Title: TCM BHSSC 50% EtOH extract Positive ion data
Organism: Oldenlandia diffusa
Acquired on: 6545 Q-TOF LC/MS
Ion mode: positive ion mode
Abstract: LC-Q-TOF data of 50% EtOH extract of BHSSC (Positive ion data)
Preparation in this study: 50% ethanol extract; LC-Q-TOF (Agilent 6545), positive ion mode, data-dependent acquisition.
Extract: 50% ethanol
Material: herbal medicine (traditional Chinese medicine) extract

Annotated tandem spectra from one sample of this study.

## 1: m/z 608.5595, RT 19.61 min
	447.389  56
	334.306  24
	310.304  36
	280.260  219
	269.117  53
	262.252  999 = C18H32N+
	260.235  62 = C18H30N+
	250.253  124
	233.224  35
	177.163  96 = C13H21+
	143.089  36
	135.116  111 = C10H15+
	133.104  61
	123.116  57 = C9H15+
	121.100  77
	120.047  35
	119.084  162
	111.115  158
	109.101  129 = C8H13+
	105.069  161 = C8H9+
Assignment: Likely formula C38H73NO4 ([M+H]+, ion C38H74NO4+). Estimated probability 0.94.

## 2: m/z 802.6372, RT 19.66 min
	622.576  999 = C39H76NO4+
	604.560  91
	466.416  79
	298.273  315 = C18H36NO2+
	290.255  44
	280.269  56
	262.253  252
	251.238  27
	245.226  77
	227.176  100
	189.167  115
	184.070  181
	175.149  118
	161.130  111
	149.135  38
	145.050  55
	142.157  167
	123.116  132 = C9H15+
	109.101  85 = C8H13+
	109.067  93
Assignment: [M+H]+ of HexCer 39:1;O4, C45H87NO10. Estimated probability 1.00.

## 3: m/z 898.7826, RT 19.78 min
	863.626  146
	798.606  135
	601.514  999 = C39H69O4+
	599.497  283
	539.400  192
	527.479  158 = C36H63O2+
	495.397  295
	468.375  109
	405.372  100 = C27H49O2+
	337.277  79
	319.216  325
	277.229  43
	266.254  233
	245.135  102
	204.047  550
	199.147  172 = C15H19+
	163.113  138
	153.123  370
	149.131  598 = C11H17+
	139.110  201
	133.101  380
	113.095  408 = C7H13O+
Assignment: triacylglycerol; TG 54:5; C57H100O6; [M+NH4]+. Sum composition; the individual chains are not resolved.

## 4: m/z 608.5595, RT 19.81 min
	334.309  21
	280.263  298 = C18H34NO+
	266.107  47
	262.253  999 = C18H32N+
	250.250  118
	233.224  71
	209.185  29
	193.195  93
	137.054  103
	135.102  62
	133.100  49
	109.101  41 = C8H13+
Assignment: Likely formula C38H73NO4 ([M+H]+, ion C38H74NO4+). Estimated probability 0.94.

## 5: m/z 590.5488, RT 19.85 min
	489.271  215
	333.239  100
	283.260  204
	282.289  31
	262.252  999 = C18H32N+
	261.185  118
	255.232  105
	250.253  222
	147.116  85 = C11H15+
	133.100  98
	114.090  122 = C6H12NO+
	105.068  164 = C8H9+
Assignment: [M+H]+ of Cer 38:3;O2, C38H71NO3. Estimated probability 0.94.

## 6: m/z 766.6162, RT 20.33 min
	766.605  38
	588.569  29
	586.548  57
	511.285  135
	502.408  22
	352.921  65
	342.336  92 = C21H44NO2+
	280.262  114 = C18H34NO+
	262.253  999 = C18H32N+
	250.250  141
	245.223  47
	175.150  26
	166.095  21
	135.114  113
	128.107  69
	124.077  35
	124.047  22
	121.099  51
Assignment: [M+H]+ of HexCer 39:3;O2, C45H83NO8. Estimated probability 1.00.

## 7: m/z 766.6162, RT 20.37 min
	647.412  34
	588.559  34
	369.331  35
	280.259  107
	263.237  23
	262.252  999 = C18H32N+
	250.251  183 = C17H32N+
	248.236  31
	245.228  42
	243.080  40
	233.229  44
	231.133  128
	163.146  49
	149.127  30
	139.146  60
	121.099  48
	119.085  82 = C9H11+
	107.085  85 = C8H11+
Assignment: [M+H]+ of HexCer 39:3;O2, C45H83NO8. Estimated probability 0.95.

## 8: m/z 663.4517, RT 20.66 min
	607.385  27
	551.325  257 = C34H48O4P+
	495.264  999 = C30H40O4P+
	439.202  348 = C26H32O4P+
	419.232  103
	383.139  194 = C22H24O4P+
	277.218  62
	271.127  55
	237.105  81
	136.061  42
Assignment: Level 2: Tris(2,4-di-tert-butylphenyl)phosphate | C42H63O4P | [M+H]+ | CC(C)(C)c1ccc(OP(=O)(Oc2ccc(C(C)(C)C)cc2C(C)(C)C)Oc2ccc(C(C)(C)C)cc2C(C)(C)C)c(C(C)(C)C)c1 Isomers are not excluded.

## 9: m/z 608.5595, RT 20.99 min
	400.326  24
	280.262  119 = C18H34NO+
	262.253  999 = C18H32N+
	250.252  148 = C17H32N+
	223.091  29
	137.131  38
	135.117  75 = C10H15+
	133.104  21
	124.120  37
	123.116  31
	121.102  177
	119.086  101 = C9H11+
	109.100  90 = C8H13+
	107.085  44 = C8H11+
	105.069  33
	100.075  31
Assignment: Likely formula C38H73NO4 ([M+H]+, ion C38H74NO4+). Estimated probability 0.97.

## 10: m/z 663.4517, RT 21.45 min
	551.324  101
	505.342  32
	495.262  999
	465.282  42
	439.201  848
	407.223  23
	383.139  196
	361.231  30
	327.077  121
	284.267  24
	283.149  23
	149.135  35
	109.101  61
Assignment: Unknown.

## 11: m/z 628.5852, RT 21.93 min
	612.595  35
	592.591  44
	355.068  46
	308.255  79
	300.289  340 = C18H38NO2+
	282.277  999 = C18H36NO+
	270.285  51
	265.251  111 = C18H33O+
	264.269  140
	165.162  46
	123.113  56
	109.101  175 = C8H13+
Assignment: Likely formula C38H77NO5 ([M+H]+, ion C38H78NO5+). Estimated probability 0.90.

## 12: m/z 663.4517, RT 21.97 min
	645.596  29
	607.389  37 = C38H56O4P+ (loss of C4H8)
	551.330  159
	495.263  999 = C30H40O4P+
	439.200  405 = C26H32O4P+
	383.137  74
	365.158  30
	341.160  32
	327.077  49
	237.147  48
	123.113  32
	123.040  24
Assignment: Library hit: Tris(2,4-di-tert-butylphenyl)phosphate; C42H63O4P; [M+H]+; CC(C)(C)c1ccc(OP(=O)(Oc2ccc(C(C)(C)C)cc2C(C)(C)C)Oc2ccc(C(C)(C)C)cc2C(C)(C)C)c(C(C)(C)C)c1.

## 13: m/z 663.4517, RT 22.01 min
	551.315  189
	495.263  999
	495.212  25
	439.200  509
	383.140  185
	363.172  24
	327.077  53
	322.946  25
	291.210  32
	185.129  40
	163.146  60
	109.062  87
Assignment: No annotation.

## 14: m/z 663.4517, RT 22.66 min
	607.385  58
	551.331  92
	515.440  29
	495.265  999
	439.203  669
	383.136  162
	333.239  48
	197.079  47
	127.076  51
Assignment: No annotation.

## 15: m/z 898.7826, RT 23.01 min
	601.605  32
	601.519  999
	599.501  459 = C39H67O4+
	597.483  28
	515.402  113
	487.427  44 = C36H55+
	378.369  135
	339.283  50
	337.274  38
	319.264  151
	319.222  83
	265.252  272 = C18H33O+
	263.233  71
	247.245  132
	245.222  113
	201.112  58 = C10H17O4+
	191.180  187
	189.158  76
	175.149  165
	151.148  148 = C11H19+
	149.132  68 = C11H17+
	137.129  81
	135.117  141
	123.116  42 = C9H15+
	121.099  77
	109.101  196 = C8H13+
	107.088  131
	105.069  182 = C8H9+
Assignment: triacylglycerol; TG 54:5; C57H100O6; [M+NH4]+. Sum composition; the individual chains are not resolved.

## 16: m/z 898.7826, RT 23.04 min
	614.460  165
	601.518  999 = C39H69O4+
	599.497  328
	589.473  105
	537.491  96
	371.360  35
	337.278  99
	327.135  34
	296.027  69
	282.283  55
	265.255  70
	263.237  104
	247.240  44
	245.223  71
	245.189  56 = C17H25O+
	199.148  51 = C15H19+
	175.149  119
	165.163  168 = C12H21+
	163.156  52
	151.148  54 = C11H19+
	149.131  70 = C11H17+
	139.110  56
	135.118  106
	127.111  25
	123.116  130 = C9H15+
	121.101  130
	111.114  41
Assignment: Level 3: TG 54:5 | C57H100O6 | [M+NH4]+. Only the total of carbons and double bonds is known.

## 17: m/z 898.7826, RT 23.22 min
	740.521  26
	601.516  999 = C39H69O4+
	599.498  453
	551.503  30
	527.479  36
	339.280  109
	335.249  88
	306.134  121
	300.289  99 = C18H38NO2+
	283.021  39
	265.252  93 = C18H33O+
	263.233  95
	245.223  240
	181.156  95
	177.163  63 = C13H21+
	161.134  26
	143.088  51
	137.131  129
	125.131  108 = C9H17+
	123.116  39
	121.099  106
	111.082  64
Assignment: Level 3: TG 54:5 | C57H100O6 | [M+NH4]+. Sum composition; the individual chains are not resolved.

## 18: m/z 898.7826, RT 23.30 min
	601.517  999 = C39H69O4+
	599.499  600 = C39H67O4+
	551.503  69
	471.074  120
	377.267  158 = C23H37O4+
	363.251  170 = C22H35O4+
	349.274  73
	321.284  146
	319.259  199
	313.270  148
	307.194  41
	265.256  121
	263.239  215
	232.981  184
	217.195  108
	193.159  31
	181.156  76
	165.126  163 = C11H17O+
	159.117  300 = C12H15+
	151.148  82 = C11H19+
	147.118  242
	137.131  96 = C10H17+
	133.104  107
	125.092  156
	123.118  161
	121.101  349
	109.100  380 = C8H13+
	107.085  153 = C8H11+
Assignment: Level 3: TG 54:5 | C57H100O6 | [M+NH4]+. Sum composition; the individual chains are not resolved.

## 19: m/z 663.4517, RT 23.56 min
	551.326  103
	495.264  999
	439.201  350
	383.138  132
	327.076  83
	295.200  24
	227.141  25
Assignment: No confident match or formula.

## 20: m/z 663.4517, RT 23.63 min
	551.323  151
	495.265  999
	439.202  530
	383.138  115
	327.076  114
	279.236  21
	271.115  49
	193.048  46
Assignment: No annotation.

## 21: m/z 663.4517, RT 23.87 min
	607.386  62 = C38H56O4P+ (loss of C4H8)
	551.326  192 = C34H48O4P+
	495.266  999
	439.202  389 = C26H32O4P+
	383.137  187
	327.079  49
	205.084  55
	193.082  50
	145.098  74
	131.070  45
	100.070  28
Assignment: Tris(2,4-di-tert-butylphenyl)phosphate, C42H63O4P, [M+H]+, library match (level 2). SMILES CC(C)(C)c1cc(C(C)(C)C)ccc1OP(=O)(Oc1ccc(C(C)(C)C)cc1C(C)(C)C)Oc1ccc(C(C)(C)C)cc1C(C)(C)C

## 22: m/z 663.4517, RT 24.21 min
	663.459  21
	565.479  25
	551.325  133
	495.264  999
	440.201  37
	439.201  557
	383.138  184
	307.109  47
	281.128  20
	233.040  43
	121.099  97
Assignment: No annotation.
